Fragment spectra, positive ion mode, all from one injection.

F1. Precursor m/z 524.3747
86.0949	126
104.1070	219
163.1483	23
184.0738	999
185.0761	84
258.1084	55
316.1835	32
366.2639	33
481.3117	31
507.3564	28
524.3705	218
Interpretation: lysophosphatidylcholine; LPC 18:0; C26H54NO7P; [M+H]+. Observed at 242 s.
Peak formulas, by exact mass: m/z 524.3705 precursor | m/z 184.0738 C5H15NO4P+ | m/z 104.1070 C5H14NO+

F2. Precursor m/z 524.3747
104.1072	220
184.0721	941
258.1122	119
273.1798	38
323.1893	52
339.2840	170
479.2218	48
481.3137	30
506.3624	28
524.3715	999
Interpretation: [M+H]+ of LPC 18:0, C26H54NO7P (rule-based lipid annotation). Observed at 242 s.
Peak formulas, by exact mass: m/z 524.3715 precursor | m/z 184.0721 C5H15NO4P+ | m/z 104.1072 C5H14NO+

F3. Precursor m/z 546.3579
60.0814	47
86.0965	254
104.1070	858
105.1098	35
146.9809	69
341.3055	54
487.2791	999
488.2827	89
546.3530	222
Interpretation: C26H54NO7P, seen as [M+Na]+: LPC 18:0. Observed at 247 s.
Peak formulas, by exact mass: m/z 546.3530 precursor | m/z 487.2791 C23H45NaO7P+ (loss of C3H9N) | m/z 341.3055 C21H41O3+ | m/z 146.9809 C2H5NaO4P+ | m/z 104.1070 C5H14NO+ | m/z 86.0965 C5H12N+

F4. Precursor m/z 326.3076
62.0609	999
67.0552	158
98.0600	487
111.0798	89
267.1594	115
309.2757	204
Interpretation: [M+H]+ of NAE 18:1, C20H39NO2 (rule-based lipid annotation). Observed at 248 s.
Peak formulas, by exact mass: m/z 111.0798 C7H11O+ | m/z 98.0600 C5H8NO+ | m/z 62.0609 C2H8NO+

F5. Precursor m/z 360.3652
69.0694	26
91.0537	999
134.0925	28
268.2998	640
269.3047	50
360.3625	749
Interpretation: Cetalkonium, CCCCCCCCCCCCCCCC[N+](C)(C)Cc1ccccc1 or a close isomer (C25H46N, [M]+). Class: Benzene and substituted derivatives. Confidence 0.96. Observed at 251 s.
Peak formulas, by exact mass: m/z 360.3625 precursor | m/z 268.2998 C18H38N+ (loss of C7H8) | m/z 91.0537 C7H7+
Possible structures for C25H46N [M]+ (probability): Cetalkonium, CCCCCCCCCCCCCCCC[N+](C)(C)Cc1ccccc1 96% | not listed 4%

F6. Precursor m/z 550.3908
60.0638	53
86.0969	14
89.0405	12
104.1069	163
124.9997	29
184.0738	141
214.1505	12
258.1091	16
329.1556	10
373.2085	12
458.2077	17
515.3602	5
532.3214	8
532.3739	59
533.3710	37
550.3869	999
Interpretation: LPC 20:1, C28H56NO7P, [M+H]+; lysophosphatidylcholine by its class-specific fragments. Observed at 252 s.
Peak formulas, by exact mass: m/z 550.3869 precursor | m/z 532.3739 C28H55NO6P+ (loss of H2O) | m/z 258.1091 C8H21NO6P+ | m/z 184.0738 C5H15NO4P+ | m/z 124.9997 C2H6O4P+ | m/z 104.1069 C5H14NO+ | m/z 86.0969 C5H12N+

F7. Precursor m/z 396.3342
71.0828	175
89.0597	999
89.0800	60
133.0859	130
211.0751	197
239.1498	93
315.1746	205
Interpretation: C20H46NO6+; most likely C20H42O6 as [M+NH4]+. No structure assigned. Class: Organooxygen compounds. Confidence 0.92. Observed at 272 s.
Peak formulas, by exact mass: m/z 133.0859 C6H13O3+ | m/z 89.0597 C4H9O2+
Possible structures for C20H42O6 [M+NH4]+ (probability): 2-[2-[2-[2-(2-decoxyethoxy)ethoxy]ethoxy]ethoxy]ethanol, CCCCCCCCCCOCCOCCOCCOCCOCCO 14% | CCCCCCCCC(C)OCCOCCOCCOCCOCCO 13% | CCCCCCC(C)CCOCCOCCOCCOCCOCCO 4% | CCCCCCCC(CC)OCCOCCOCCOCCOCCO 3% | not listed 66%

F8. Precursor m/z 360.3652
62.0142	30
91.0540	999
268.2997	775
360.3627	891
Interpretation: Composition C25H46N+; not identified further. Confidence 1.00. Observed at 282 s.
Peak formulas, by exact mass: m/z 360.3627 precursor | m/z 268.2997 C18H38N+ (loss of C7H8) | m/z 91.0540 C7H7+

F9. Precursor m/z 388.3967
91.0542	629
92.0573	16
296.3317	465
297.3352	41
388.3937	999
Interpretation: N-Benzyldimethylstearyl ammonium, CCCCCCCCCCCCCCCCCC[N+](C)(C)Cc1ccccc1 or a close isomer (C27H50N, [M]+). Class: Benzene and substituted derivatives. Confidence 0.96. Observed at 294 s.
Peak formulas, by exact mass: m/z 388.3937 precursor | m/z 91.0542 C7H7+
Possible structures for C27H50N [M]+ (probability): N-Benzyldimethylstearyl ammonium, CCCCCCCCCCCCCCCCCC[N+](C)(C)Cc1ccccc1 96% | not listed 4%

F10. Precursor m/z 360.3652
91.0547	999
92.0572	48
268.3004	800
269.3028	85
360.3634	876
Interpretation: Cetalkonium, CCCCCCCCCCCCCCCC[N+](C)(C)Cc1ccccc1 or a close isomer (C25H46N, [M]+). Class: Benzene and substituted derivatives. Confidence 0.97. Observed at 297 s.
Peak formulas, by exact mass: m/z 360.3634 precursor | m/z 91.0547 C7H7+
Possible structures for C25H46N [M]+ (probability): Cetalkonium, CCCCCCCCCCCCCCCC[N+](C)(C)Cc1ccccc1 97% | not listed 3%

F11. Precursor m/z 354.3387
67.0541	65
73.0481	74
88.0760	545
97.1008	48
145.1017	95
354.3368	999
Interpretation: Composition C22H44NO2+; not identified further. Confidence 0.97. Observed at 299 s.
Peak formulas, by exact mass: m/z 354.3368 precursor | m/z 145.1017 C11H13+ | m/z 97.1008 C7H13+ | m/z 88.0760 C4H10NO+ | m/z 67.0541 C5H7+

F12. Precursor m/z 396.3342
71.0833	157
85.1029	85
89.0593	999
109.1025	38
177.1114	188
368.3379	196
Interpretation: C20H46NO6+; most likely C20H42O6 as [M+NH4]+. No structure assigned. Confidence 0.91. Observed at 306 s.
Peak formulas, by exact mass: m/z 177.1114 C8H17O4+ | m/z 89.0593 C4H9O2+
Possible structures for C20H42O6 [M+NH4]+ (probability): 2-[2-[2-[2-(2-decoxyethoxy)ethoxy]ethoxy]ethoxy]ethanol, CCCCCCCCCCOCCOCCOCCOCCOCCO 14% | CCCCCCCCC(C)OCCOCCOCCOCCOCCO 13% | CCCCCCC(C)CCOCCOCCOCCOCCOCCO 4% | CCCCCCCC(CC)OCCOCCOCCOCCOCCO 3% | not listed 66%

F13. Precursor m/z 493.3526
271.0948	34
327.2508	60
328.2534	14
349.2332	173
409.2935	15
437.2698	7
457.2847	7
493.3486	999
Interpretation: Ion formula probably C27H50NaO6+. Observed at 326 s.
Peak formulas, by exact mass: m/z 493.3486 precursor | m/z 409.2935 C24H41O5+ (loss of C3H9NaO) | m/z 349.2332 C19H34NaO4+ | m/z 327.2508 C17H36NaO4+

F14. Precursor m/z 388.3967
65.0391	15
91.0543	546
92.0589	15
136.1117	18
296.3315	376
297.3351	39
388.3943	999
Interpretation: N-Benzyldimethylstearyl ammonium, CCCCCCCCCCCCCCCCCC[N+](C)(C)Cc1ccccc1 or a close isomer (C27H50N, [M]+). Class: Benzene and substituted derivatives. Confidence 0.96. Observed at 328 s.
Peak formulas, by exact mass: m/z 388.3943 precursor | m/z 296.3315 C20H42N+ (loss of C7H8) | m/z 91.0543 C7H7+
Possible structures for C27H50N [M]+ (probability): N-Benzyldimethylstearyl ammonium, CCCCCCCCCCCCCCCCCC[N+](C)(C)Cc1ccccc1 96% | not listed 4%

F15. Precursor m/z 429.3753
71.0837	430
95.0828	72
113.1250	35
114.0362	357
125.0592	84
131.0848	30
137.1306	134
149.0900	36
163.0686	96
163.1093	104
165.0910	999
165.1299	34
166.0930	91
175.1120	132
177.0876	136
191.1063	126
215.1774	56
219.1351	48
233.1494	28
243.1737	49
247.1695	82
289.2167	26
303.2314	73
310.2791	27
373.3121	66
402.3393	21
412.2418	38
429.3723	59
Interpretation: Composition C29H49O2+; not identified further. Confidence 0.97. Observed at 336 s.
Peak formulas, by exact mass: m/z 429.3723 precursor | m/z 303.2314 C20H31O2+ | m/z 247.1695 C16H23O2+ | m/z 243.1737 C17H23O+ | m/z 191.1063 C12H15O2+ | m/z 175.1120 C12H15O+ | m/z 165.0910 C10H13O2+ | m/z 125.0592 C7H9O2+

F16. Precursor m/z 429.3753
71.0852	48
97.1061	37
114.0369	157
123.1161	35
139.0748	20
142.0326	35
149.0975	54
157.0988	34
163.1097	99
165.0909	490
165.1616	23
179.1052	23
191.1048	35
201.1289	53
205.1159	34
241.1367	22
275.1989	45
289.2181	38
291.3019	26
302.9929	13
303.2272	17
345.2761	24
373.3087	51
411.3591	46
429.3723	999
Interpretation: Composition C29H49O2+; not identified further. Confidence 0.97. Observed at 337 s.
Peak formulas, by exact mass: m/z 429.3723 precursor | m/z 373.3087 C25H41O2+ (loss of C4H8) | m/z 275.1989 C18H27O2+ | m/z 165.0909 C10H13O2+ | m/z 139.0748 C8H11O2+ | m/z 123.1161 C9H15+ | m/z 71.0852 C5H11+

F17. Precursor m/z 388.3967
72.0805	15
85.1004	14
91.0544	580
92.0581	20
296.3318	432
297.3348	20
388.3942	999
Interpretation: N-Benzyldimethylstearyl ammonium, CCCCCCCCCCCCCCCCCC[N+](C)(C)Cc1ccccc1 or a close isomer (C27H50N, [M]+). Class: Benzene and substituted derivatives. Confidence 0.96. Observed at 343 s.
Peak formulas, by exact mass: m/z 388.3942 precursor | m/z 91.0544 C7H7+
Possible structures for C27H50N [M]+ (probability): N-Benzyldimethylstearyl ammonium, CCCCCCCCCCCCCCCCCC[N+](C)(C)Cc1ccccc1 96% | not listed 4%

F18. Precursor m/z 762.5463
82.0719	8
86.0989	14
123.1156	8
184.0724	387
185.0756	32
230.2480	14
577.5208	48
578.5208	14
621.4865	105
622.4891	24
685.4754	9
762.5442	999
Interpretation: Lipid: PC O-36:7 (C44H76NO7P, [M+H]+). Observed at 352 s.
Peak formulas, by exact mass: m/z 762.5442 precursor | m/z 621.4865 C41H65O4+ | m/z 577.5208 C40H67NO+• | m/z 184.0724 C5H15NO4P+

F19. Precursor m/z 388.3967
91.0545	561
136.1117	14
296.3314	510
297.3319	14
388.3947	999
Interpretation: Composition C27H50N+; not identified further. Class: Benzene and substituted derivatives. Confidence 1.00. Observed at 359 s.
Peak formulas, by exact mass: m/z 388.3947 precursor | m/z 296.3314 C20H42N+ (loss of C7H8) | m/z 91.0545 C7H7+

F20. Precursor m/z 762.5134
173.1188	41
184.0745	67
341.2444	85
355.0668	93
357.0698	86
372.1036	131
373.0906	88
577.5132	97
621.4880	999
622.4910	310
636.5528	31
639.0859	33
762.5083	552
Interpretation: Composition C43H73NO8P+; not identified further. Class: Glycerophospholipids. Confidence 0.99. Observed at 361 s.
Peak formulas, by exact mass: m/z 762.5083 precursor | m/z 621.4880 C41H65O4+ | m/z 341.2444 C16H38O5P+ | m/z 184.0745 C12H10NO+

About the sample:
Acquired on: 6560 Q-TOF LC/MS
Study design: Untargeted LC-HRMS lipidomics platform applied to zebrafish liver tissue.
Sample: run type: pooled QC
Study: Lipidomics of zebrafish liver tissues
Repository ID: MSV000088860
